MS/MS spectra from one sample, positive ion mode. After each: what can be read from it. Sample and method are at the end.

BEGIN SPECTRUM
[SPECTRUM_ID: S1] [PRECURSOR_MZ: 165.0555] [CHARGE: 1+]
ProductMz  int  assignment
86.8729  3
91.9559  3
102.9684  3
109.0658  6  C7H9O+ loss of C2O2
121.0641  2  C8H9O+ loss of CO2
124.9749  3
137.0338  3
137.0605  19  C8H9O2+ loss of CO
143.9965  11
165.0546  100  C9H9O3+ precursor
END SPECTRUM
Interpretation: The ion is C9H9O3+. (p = 1.00). Observed at 88 s.

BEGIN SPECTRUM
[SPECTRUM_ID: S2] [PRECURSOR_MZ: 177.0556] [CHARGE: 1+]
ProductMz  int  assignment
89.0404  4
106.0232  3
117.0337  10  C8H5O+ loss of C2H4O2
118.0378  3
137.0553  3
145.0288  22  C9H5O2+ loss of CH4O
149.0594  11  C9H9O2+ loss of CO
150.0603  3
158.0043  7
177.0558  100  C10H9O3+ precursor
END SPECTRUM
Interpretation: C10H9O3+; most likely C10H8O3 as [M+H]+. No structure assigned. (p = 0.90). Observed at 87 s.

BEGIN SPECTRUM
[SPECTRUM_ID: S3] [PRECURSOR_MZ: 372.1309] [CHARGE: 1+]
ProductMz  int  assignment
85.0292  7  C4H5O2+
106.0295  27  C6H4NO+
124.0408  50
147.0455  14
193.0541  13
208.0627  43
250.0702  49  C12H12NO5+
268.0818  100  C12H14NO6+
269.0860  17
372.1304  60  C16H22NO9+ precursor
END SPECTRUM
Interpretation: C16H22NO9+; most likely C16H21NO9 as [M+H]+. No structure assigned. (p = 0.95). Observed at 101 s.
Structure candidates for C16H21NO9 [M+H]+, most likely first: CC(C)(OC1OC(COC(=O)c2cccnc2)C(O)C(O)C1O)C(=O)O (in silico): 13% | none of these: 87%

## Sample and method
Organism or sample type: Citrus sinensis
Instrument: maXis 4G
Study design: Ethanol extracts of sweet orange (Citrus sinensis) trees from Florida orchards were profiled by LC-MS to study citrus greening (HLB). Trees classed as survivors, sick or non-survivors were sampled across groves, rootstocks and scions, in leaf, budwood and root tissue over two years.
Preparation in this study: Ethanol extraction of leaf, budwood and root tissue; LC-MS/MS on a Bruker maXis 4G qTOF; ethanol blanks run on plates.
Material: Roots
Disease rating: 1
Extract: ethanol
Health: Survivor
Genotype: rootstock Swingle
Setting: orchard grove
Strain: Hamlin scion
Project: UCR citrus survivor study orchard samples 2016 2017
